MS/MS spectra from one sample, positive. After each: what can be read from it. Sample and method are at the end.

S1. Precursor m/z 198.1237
# very strong [over 70%]
95.0606 [C5H7N2+] 154.1339 [C8H16N3+ (loss of CO2)]
# strong [30 to 70%]
60.0810 [C3H10N+] 198.1236 [precursor]
# weak [up to 10%]
68.0495 126.9555 133.9500 144.9658 156.9659 174.9857
ID: Composition C9H16N3O2+; not identified further. Confidence 0.98. RT = 0.8 min.
Chance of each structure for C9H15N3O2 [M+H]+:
Hercynine, C[N+](C)(C)C(Cc1cnc[nH]1)C(=O)[O-], p=0.33
not listed, p=0.67

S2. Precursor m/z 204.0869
# very strong [over 70%]
138.0548 [C7H8NO2+ (loss of CH6O3)]
# strong [30 to 70%]
101.0171 126.0550 [C6H8NO2+ (loss of C2H6O3)] 144.0655 [C6H10NO3+ (loss of C2H4O2)]
# medium [10 to 30%]
168.0654 [C8H10NO3+ (loss of 2 H2O)]
# weak [up to 10%]
60.0446 81.0335 84.0445 [C4H6NO+] 96.0446 [C5H6NO+] 97.0285 98.0603 [C5H8NO+] 109.0285 127.0389 158.0381 185.8710 186.0759 [C8H12NO4+ (loss of H2O)] 186.1122 204.0860 [precursor]
ID: Composition C8H14NO5+; not identified further. Likely class: Organooxygen compounds. Confidence 1.00. RT = 0.9 min

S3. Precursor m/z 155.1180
# very strong [over 70%]
86.0602 [C4H8NO+ (loss of C4H7N)]
# strong [30 to 70%]
155.1178 [precursor]
# medium [10 to 30%]
113.9639
# weak [up to 10%]
58.0289 70.0652 [C4H8N+ (loss of C4H7NO)] 72.9372 84.0809 90.9479 95.0857 108.9584 109.0651 109.1013 118.9428 131.9742 136.9537
ID: Composition C8H15N2O+; not identified further. Confidence 1.00. RT = 0.9 min

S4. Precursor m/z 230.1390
# very strong [over 70%]
212.1281 [C11H18NO3+ (loss of H2O)] 230.1390 [precursor]
# medium [10 to 30%]
70.0652 [C4H8N+]
# weak [up to 10%]
58.0654 152.1069 154.0862 [C8H12NO2+ (loss of C3H8O2)] 194.1172
ID: Ion C11H20NO4+, likely [M+H]+ of C11H19NO4; structure open. Confidence 0.89. RT = 1.0 min

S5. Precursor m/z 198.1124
# very strong [over 70%]
198.1121 [precursor]
# medium [10 to 30%]
180.1017 [C10H14NO2+ (loss of H2O)]
# weak [up to 10%]
70.0652 [C4H8N+] 84.0808 [C5H10N+] 87.0441 88.0476 110.0967 [C7H12N+ (loss of C3H4O3)] 114.0552 [C5H8NO2+ (loss of C5H8O)] 114.1027 126.9553 128.1072 134.0964 [C9H12N+ (loss of CH2O2 + H2O)] 140.0704 [C7H10NO2+ (loss of C3H6O)] 140.1066 [C8H14NO+ (loss of C2H2O2)] 144.9662 152.1071 [C9H14NO+ (loss of CH2O2)] 153.1019 170.1178
ID: Tentative composition C10H16NO3+. Confidence 0.77. RT = 1.1 min.
Chance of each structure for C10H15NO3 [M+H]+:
1-[(Z)-4-oxopent-2-en-2-yl]pyrrolidine-2-carboxylic acid, CC(=O)C=C(C)N1CCCC1C(=O)O, p=0.10
not listed, p=0.90

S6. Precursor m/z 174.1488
# very strong [over 70%]
174.1487 [precursor]
# medium [10 to 30%]
98.0967 [C6H12N+ (loss of C3H8O2)] 116.0708 [C5H10NO2+ (loss of C4H10)] 116.1071 [C6H14NO+ (loss of C3H6O)] 156.1383 [C9H18NO+ (loss of H2O)]
# weak [up to 10%]
55.0545 [C4H7+] 58.0653 [C3H8N+] 59.0493 [C3H7O+] 70.0651 [C4H8N+] 71.0492 [C4H7O+] 81.0699 [C6H9+ (loss of C3H11NO2)] 83.0732 85.0648 [C5H9O+ (loss of C4H11NO)] 86.0603 [C4H8NO+ (loss of C5H12O)] 96.0810 [C6H10N+ (loss of C3H10O2)] 98.0603 114.0917 [C6H12NO+ (loss of C3H8O)] 126.1151
ID: Composition C9H20NO2+; not identified further. Confidence 1.00. RT = 1.1 min

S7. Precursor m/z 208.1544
# very strong [over 70%]
208.1540 [precursor]
# medium [10 to 30%]
70.0651 [C4H8N+] 146.1175 [C7H16NO2+ (loss of C2H6O2)]
# weak [up to 10%]
56.0497 [C3H6N+] 58.0653 [C3H8N+] 59.0493 [C3H7O+] 74.0600 [C3H8NO+] 86.0965 [C5H12N+] 88.0758 [C4H10NO+] 96.0809 [C6H10N+] 98.0603 114.0914 [C6H12NO+ (loss of C3H10O3)] 132.1018 [C6H14NO2+ (loss of C3H8O2)] 144.0656 149.0597 150.1124 [C6H16NO3+ (loss of C3H6O)] 164.0565 180.0513
ID: Composition C9H22NO4+; not identified further. Confidence 1.00. RT = 1.1 min.
Chance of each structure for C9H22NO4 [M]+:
tris(2-hydroxyethyl)-(2-hydroxypropyl)azanium, CC(O)C[N+](CCO)(CCO)CCO, p=0.19
not listed, p=0.81

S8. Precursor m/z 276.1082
# very strong [over 70%]
138.0548 [C7H8NO2+]
# medium [10 to 30%]
126.0550 [C6H8NO2+] 144.0655 [C6H10NO3+] 168.0654 [C8H10NO3+] 186.0758 [C8H12NO4+ (loss of C3H6O3)]
# weak [up to 10%]
70.0651 81.0336 84.0445 [C4H6NO+] 96.0446 [C5H6NO+] 97.0287 98.0603 [C5H8NO+] 109.0285 127.0390 258.1702 276.1063 [precursor]
ID: Composition C11H18NO7+; not identified further. Likely class: Organooxygen compounds. Confidence 1.00. RT = 1.2 min

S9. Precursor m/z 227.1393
# very strong [over 70%]
227.1391 [precursor]
# medium [10 to 30%]
86.0602 [C4H8NO+] 209.1285 [C11H17N2O2+ (loss of H2O)]
# weak [up to 10%]
58.0653 [C3H8N+] 70.0651 [C4H8N+] 79.0544 [C6H7+] 96.0810 [C6H10N+] 112.0872 124.0758 [C7H10NO+] 125.0601 [C7H9O2+] 138.0911 [C8H12NO+ (loss of C3H7NO2)] 142.0501 [C6H8NO3+ (loss of C5H11N)] 142.0862 [C7H12NO2+ (loss of C4H7NO)] 155.1180 [C8H15N2O+ (loss of C3H4O2)] 181.0972 [C9H13N2O2+ (loss of C2H6O)] 181.1333 [C10H17N2O+ (loss of CH2O2)] 209.0937 210.1126 [C11H16NO3+ (loss of NH3)]
ID: Composition C11H19N2O3+; not identified further. Confidence 0.99. RT = 1.2 min

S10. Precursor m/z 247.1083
# very strong [over 70%]
247.1078 [precursor]
# strong [30 to 70%]
203.1176 [C12H15N2O+ (loss of CO2)]
# medium [10 to 30%]
72.0808 [C4H10N+] 118.0864 188.0942 [C11H12N2O+•]
# weak [up to 10%]
84.0445 [C4H6NO+] 86.0966 130.0499 [C5H8NO3+] 144.0281 146.0838 [C9H10N2+•] 147.0915 158.0822 159.0920 160.0993 173.1075 175.1228 [C11H15N2+ (loss of C2O3)] 184.0968 230.1024
ID: Ion C13H15N2O3+, likely [M+H]+ of C13H14N2O3; structure open. Confidence 0.92. RT = 1.2 min.
Chance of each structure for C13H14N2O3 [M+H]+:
CCC1(O)C(=O)OCc2cn3cc(C)nc3cc21 (in silico), p=0.19
not listed, p=0.81

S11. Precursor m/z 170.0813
# very strong [over 70%]
110.0603 [C6H8NO+ (loss of C2H4O2)] 128.0706 [C6H10NO2+ (loss of C2H2O)] 128.9507 146.9614
# strong [30 to 70%]
82.0652 [C5H8N+ (loss of C3H4O3)] 83.0492 [C5H7O+ (loss of C3H5NO2)] 86.0602 [C4H8NO+ (loss of C4H4O2)] 111.0443 [C6H7O2+ (loss of C2H5NO)] 152.0706 [C8H10NO2+ (loss of H2O)]
# medium [10 to 30%]
60.0446 [C2H6NO+] 84.0445 [C4H6NO+ (loss of C4H6O2)] 98.0603 [C5H8NO+ (loss of C3H4O2)]
# weak [up to 10%]
55.9346 69.0335 [C4H5O+] 88.9686 100.0759 [C5H10NO+ (loss of C3H2O2)] 146.9814 170.0809 [precursor]
ID: Composition C8H12NO3+; not identified further. Confidence 1.00. RT = 1.2 min

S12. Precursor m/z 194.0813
# very strong [over 70%]
194.0811 [precursor]
# medium [10 to 30%]
135.0440 [C8H7O2+ (loss of C2H5NO)]
# weak [up to 10%]
58.0653 [C3H8N+] 107.0492 [C7H7O+ (loss of C3H5NO2)] 111.9684 134.0683 135.0711 141.9703 148.0754 [C9H10NO+ (loss of CH2O2)] 150.0916 [C9H12NO+ (loss of CO2)] 152.0709 159.0652 176.0703 [C10H10NO2+ (loss of H2O)] 176.1071 177.1132
ID: Composition C10H12NO3+; not identified further. Confidence 0.99. RT = 1.4 min.
Chance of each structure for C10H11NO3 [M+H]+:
Phenylacetylglycine, O=C(O)CNC(=O)Cc1ccccc1, p=0.22
not listed, p=0.78

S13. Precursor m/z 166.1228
# very strong [over 70%]
107.0494 [C7H7O+ (loss of C3H9N)]
# medium [10 to 30%]
60.0810 [C3H10N+] 166.1226 [precursor]
# weak [up to 10%]
142.9670
ID: Composition C10H16NO+; not identified further. Confidence 1.00. RT = 2.1 min

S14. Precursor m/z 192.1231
# very strong [over 70%]
97.0650 [C6H9O+ (loss of C2H9NO3)]
# strong [30 to 70%]
111.0806 [C7H11O+ (loss of CH7NO3)] 133.0647 139.0751 [C8H11O2+ (loss of 2 H2O + NH3)] 157.0859 [C8H13O3+ (loss of H2O + NH3)]
# medium [10 to 30%]
58.0653 95.0857 [C7H11+ (loss of CH7NO4)] 103.0393 [C4H7O3+ (loss of C4H11NO)] 105.0701 175.0963 [C8H15O4+ (loss of NH3)]
# weak [up to 10%]
83.0856 85.0285 93.0702 105.9631 115.0753 128.0192 168.9401 174.1485
ID: Ion C8H18NO4+, likely [M+NH4]+ of C8H14O4; structure open. Confidence 0.94. RT = 2.2 min

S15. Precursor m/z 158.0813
# very strong [over 70%]
112.0760 [C6H10NO+ (loss of CH2O2)] 113.0599 [C6H9O2+ (loss of CH3NO)]
# strong [30 to 70%]
140.0704 [C7H10NO2+ (loss of H2O)]
# medium [10 to 30%]
69.0335 [C4H5O+ (loss of C3H7NO2)] 95.0494 [C6H7O+ (loss of CH5NO2)] 125.0026 141.0545 [C7H9O3+ (loss of NH3)]
# weak [up to 10%]
67.0543 [C5H7+ (loss of C2H5NO3)] 69.0700 [C5H9+ (loss of C2H3NO3)] 70.0652 [C4H8N+ (loss of C3H4O3)] 97.0080 97.0652 98.0604 [C5H8NO+ (loss of C2H4O2)] 98.0684 102.0916 [C5H12NO+ (loss of C2O2)] 106.9922 111.9687 158.0810 [precursor]
ID: Composition C7H12NO3+; not identified further. Confidence 1.00. RT = 2.3 min

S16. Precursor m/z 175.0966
# very strong [over 70%]
97.0651 [C6H9O+ (loss of C2H6O3)]
# strong [30 to 70%]
111.0807 [C7H11O+ (loss of CH2O2 + H2O)]
# medium [10 to 30%]
95.0857 [C7H11+ (loss of CH4O4)] 139.0753 [C8H11O2+ (loss of 2 H2O)]
# weak [up to 10%]
55.0545 69.0698 83.0856 [C6H11+ (loss of C2H4O4)] 85.0285 87.0443 88.0217 93.0701 [C7H9+ (loss of CH6O4)] 103.0393 [C4H7O3+ (loss of C4H8O)] 115.0756 126.9553 130.0321 144.9660 151.9379 157.0857
ID: Composition C8H15O4+; not identified further. Confidence 0.99. RT = 2.3 min

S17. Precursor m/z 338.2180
# very strong [over 70%]
115.0756 [C6H11O2+]
# medium [10 to 30%]
97.0651 [C6H9O+] 101.0603 [C5H9O2+]
# weak [up to 10%]
57.0336 [C3H5O+] 71.0492 [C4H7O+] 85.0285 [C4H5O2+] 87.0440 [C4H7O2+] 99.0445 [C5H7O2+] 120.0810 175.0962 [C8H15O4+] 176.1064 [C11H14NO+] 233.0574 279.3164
ID: Ion C15H32NO7+, likely [M+NH4]+ of C15H28O7; structure open. Confidence 0.95. RT = 2.3 min

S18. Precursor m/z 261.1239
# very strong [over 70%]
261.1239 [precursor]
# medium [10 to 30%]
98.0604 [C5H8NO+] 99.0556 [C4H7N2O+] 107.0493 [C7H7O+] 233.1288 [C13H17N2O2+ (loss of CO)]
# weak [up to 10%]
69.0446 [C3H5N2+] 70.0648 [C4H8N+] 74.0963 [C4H12N+] 97.0646 [C6H9O+] 127.0498 [C5H7N2O2+] 136.0753 [C8H10NO+] 146.0596 [C9H8NO+] 177.1020 [C10H13N2O+ (loss of C4H4O2)] 179.1194 202.0856 [C12H12NO2+ (loss of C2H5NO)] 205.0973 [C11H13N2O2+ (loss of C3H4O)] 233.0927 [C12H13N2O3+ (loss of C2H4)] 237.9094
ID: Composition C14H17N2O3+; not identified further. Likely class: Carboxylic acids and derivatives. Confidence 0.99. RT = 2.3 min

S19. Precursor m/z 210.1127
# very strong [over 70%]
120.0809 [C8H10N+ (loss of C3H6O3)]
# medium [10 to 30%]
73.0285 [C3H5O2+] 210.1111 [precursor]
# weak [up to 10%]
87.0441 103.0544 140.0706 151.0392 164.1067 168.1017 168.9819 192.1015 [C11H14NO2+ (loss of H2O)] 192.1383
ID: Ion C11H16NO3+, likely [M+H]+ of C11H15NO3; structure open. Confidence 0.95. RT = 2.4 min

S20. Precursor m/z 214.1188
# very strong [over 70%]
126.0914 [C7H12NO+ (loss of C2H4N2O2)] 169.0971 [C8H13N2O2+ (loss of CH3NO)] 214.1187 [precursor]
# medium [10 to 30%]
98.0603 [C5H8NO+] 129.0658 [C5H9N2O2+ (loss of C4H7NO)] 149.9405
# weak [up to 10%]
73.0285 110.0603 125.1074 [C7H13N2+ (loss of C2H3NO3)] 131.9297 149.9599 152.0706 155.0704 168.0656 172.0968 172.9568 172.9769 196.0953
ID: Ion C9H16N3O3+, likely [M+H]+ of C9H15N3O3; structure open. Confidence 0.91. RT = 2.4 min.
Chance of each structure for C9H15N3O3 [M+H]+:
N'-[3-(2-oxopyrrolidin-1-yl)propyl]oxamide, NC(=O)C(=O)NCCCN1CCCC1=O, p=0.26
not listed, p=0.74

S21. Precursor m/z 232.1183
# very strong [over 70%]
232.1180 [precursor]
# strong [30 to 70%]
98.0603 [C5H8NO+]
# medium [10 to 30%]
58.0653 [C3H8N+] 89.0598 [C4H9O2+] 100.0759 [C5H10NO+]
# weak [up to 10%]
74.0362 82.0653 [C5H8N+] 97.0651 [C6H9O+] 112.0758 [C6H10NO+] 113.0599 [C6H9O2+] 114.0915 [C6H12NO+] 126.0549 [C6H8NO2+] 140.0704 [C7H10NO2+ (loss of C3H8O3)] 141.0543 [C7H9O3+ (loss of C3H9NO2)] 150.0550 [C8H8NO2+ (loss of C2H10O3)] 158.0813 [C7H12NO3+ (loss of C3H6O2)] 168.0653 [C8H10NO3+ (loss of C2H8O2)] 190.1070 [C8H16NO4+ (loss of C2H2O)]
ID: Composition C10H18NO5+; not identified further. Confidence 0.99. RT = 2.5 min

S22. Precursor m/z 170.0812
# very strong [over 70%]
170.0811 [precursor]
# strong [30 to 70%]
110.0603 [C6H8NO+ (loss of C2H4O2)] 124.0757 [C7H10NO+ (loss of CH2O2)] 128.9507 146.9614 152.0706 [C8H10NO2+ (loss of H2O)]
# weak [up to 10%]
55.9346 70.9579 81.0700 88.9685 96.0810 [C6H10N+ (loss of C2H2O3)] 106.0654 [C7H8N+ (loss of CH2O2 + H2O)] 107.0492 107.9601 111.0807 [C7H11O+ (loss of CHNO2)] 112.0839 134.0598 [C8H8NO+ (loss of 2 H2O)] 146.9814
ID: Composition C8H12NO3+; not identified further. Confidence 0.97. RT = 2.5 min

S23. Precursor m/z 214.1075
# very strong [over 70%]
73.0285 [C3H5O2+]
# strong [30 to 70%]
152.0706 [C8H10NO2+ (loss of C2H6O2)] 155.0703 [C8H11O3+ (loss of C2H5NO)]
# medium [10 to 30%]
83.0492 [C5H7O+] 110.0603 [C6H8NO+] 111.0443 [C6H7O2+] 126.0913 [C7H12NO+ (loss of C3H4O3)] 149.9404 154.0863 [C8H12NO2+ (loss of C2H4O2)] 156.0655 [C7H10NO3+ (loss of C3H6O)] 169.0972 172.0969 [C8H14NO3+ (loss of C2H2O)]
# weak [up to 10%]
87.0443 [C4H7O2+] 98.0604 [C5H8NO+] 131.9297 155.1063 [C9H15O2+ (loss of CHNO2)] 172.9771 196.0968 [C10H14NO3+ (loss of H2O)]
ID: Composition C10H16NO4+; not identified further. Confidence 1.00. RT = 2.5 min

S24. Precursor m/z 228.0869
# very strong [over 70%]
168.0655 [C8H10NO3+ (loss of C2H4O2)] 228.0868 [precursor]
# strong [30 to 70%]
182.0811 [C9H12NO3+ (loss of CH2O2)]
# medium [10 to 30%]
163.9403 181.9508 210.0761 [C10H12NO4+ (loss of H2O)]
# weak [up to 10%]
108.0446 [C6H6NO+] 122.0601 [C7H8NO+] 128.9508 136.0756 [C8H10NO+ (loss of C2H4O4)] 140.0704 [C7H10NO2+ (loss of C3H4O3)] 148.0758 [C9H10NO+ (loss of CH4O4)] 150.0551 [C8H8NO2+ (loss of C2H6O3)] 163.9643 164.0704 [C9H10NO2+ (loss of CH2O2 + H2O)] 166.0863 [C9H12NO2+ (loss of CH2O3)] 186.9561 192.0653 [C10H10NO3+ (loss of 2 H2O)]
ID: Ion C10H14NO5+, likely [M+H]+ of C10H13NO5; structure open. Confidence 0.91. RT = 2.5 min.
Chance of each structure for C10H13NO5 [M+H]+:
O=C(O)CCc1c[nH]c(CO)c1CC(=O)O, p=0.07
2-[(3-oxocyclohexen-1-yl)amino]butanedioic acid, O=C(O)CC(NC1=CC(=O)CCC1)C(=O)O, p=0.04
not listed, p=0.89

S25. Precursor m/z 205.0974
# very strong [over 70%]
144.0808 [C10H10N+ (loss of CH3NO2)]
# medium [10 to 30%]
99.0443 [C5H7O2+] 188.0704 [C11H10NO2+ (loss of NH3)]
# weak [up to 10%]
87.0443 161.1073 205.0967 [precursor]
ID: Ion C11H13N2O2+, likely [M+H]+ of C11H12N2O2; structure open. Likely class: Indoles and derivatives. Confidence 0.81. RT = 2.6 min

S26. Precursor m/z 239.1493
# very strong [over 70%]
89.0599 [C4H9O2+]
# strong [30 to 70%]
133.0859 [C6H13O3+]
# medium [10 to 30%]
239.1494 [precursor]
# weak [up to 10%]
87.0442 107.0706 151.0966 177.1121 [C8H17O4+ (loss of C2H6O2)] 179.0700 195.1224 221.0817
ID: Composition C10H23O6+; not identified further. Likely class: Organooxygen compounds. Possibly formed in the source. Confidence 1.00. RT = 2.6 min

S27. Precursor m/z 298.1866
# very strong [over 70%]
87.0443 [C4H7O2+]
# strong [30 to 70%]
253.1285 [C10H21O7+ (loss of C2H7N)]
# medium [10 to 30%]
89.0599 [C4H9O2+] 103.0392 [C4H7O3+] 121.0861 [C5H13O3+] 131.0701 [C6H11O3+] 133.0860 [C6H13O3+] 175.0964 207.1239 235.1177 [C10H19O6+ (loss of C2H9NO)]
# weak [up to 10%]
70.0652 74.0964 164.0935 188.0916 214.0389 252.0869 263.1496 [C12H23O6+ (loss of H2O + NH3)] 280.1212
ID: Ion C12H28NO7+, likely [M+NH4]+ of C12H24O7; structure open. Likely class: Carboxylic acids and derivatives. Confidence 0.92. RT = 2.6 min.
Chance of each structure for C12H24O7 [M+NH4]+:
CCOC(=O)COCCOCCOCCOCCO, p=0.48
not listed, p=0.52

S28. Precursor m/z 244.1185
# very strong [over 70%]
198.1123 [C10H16NO3+ (loss of CH2O2)] 244.1180 [precursor]
# strong [30 to 70%]
130.0499 [C5H8NO3+]
# medium [10 to 30%]
69.0699 [C5H9+] 86.0966 [C5H12N+] 127.0947 203.0224 221.0333
# weak [up to 10%]
73.0647 [C4H9O+] 85.0285 [C4H5O2+] 98.0601 [C5H8NO+] 115.0756 [C6H11O2+] 126.0916 [C7H12NO+] 142.0496 [C6H8NO3+] 174.9894 185.0122 220.9961 226.1073 [C11H16NO4+ (loss of H2O)]
ID: Composition C11H18NO5+; not identified further. Likely class: Carboxylic acids and derivatives. Confidence 1.00. RT = 2.6 min

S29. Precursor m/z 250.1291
# very strong [over 70%]
169.0860 [C9H13O3+ (loss of CH7NO3)]
# strong [30 to 70%]
109.0651 [C7H9O+] 187.0965 [C9H15O4+ (loss of CH5NO2)]
# medium [10 to 30%]
127.0755 [C7H11O2+] 215.0918 [C10H15O5+ (loss of H2O + NH3)] 233.1022 [C10H17O6+ (loss of NH3)]
# weak [up to 10%]
85.0286 [C4H5O2+] 111.0444 [C6H7O2+] 113.0601 [C6H9O2+] 123.0805 [C8H11O+] 145.0861 [C7H13O3+] 171.0650 [C8H11O4+ (loss of C2H9NO2)] 173.0811 [C8H13O4+ (loss of C2H7NO2)] 179.0706 [C10H11O3+ (loss of H9NO3)] 191.0700 191.1066 206.0664 [C7H12NO6+ (loss of C3H8)] 250.1265 [precursor]
ID: Ion C10H20NO6+, likely [M+NH4]+ of C10H16O6; structure open. Confidence 0.98. RT = 2.7 min

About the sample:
Study organism: Cyanobacteria
Mass spectrometer: Q Exactive
Study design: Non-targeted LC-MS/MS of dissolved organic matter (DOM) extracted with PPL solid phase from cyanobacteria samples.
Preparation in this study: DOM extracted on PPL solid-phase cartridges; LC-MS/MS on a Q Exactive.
Extract: PPL solid phase extraction
Material: dissolved organic matter PPL extract
Project: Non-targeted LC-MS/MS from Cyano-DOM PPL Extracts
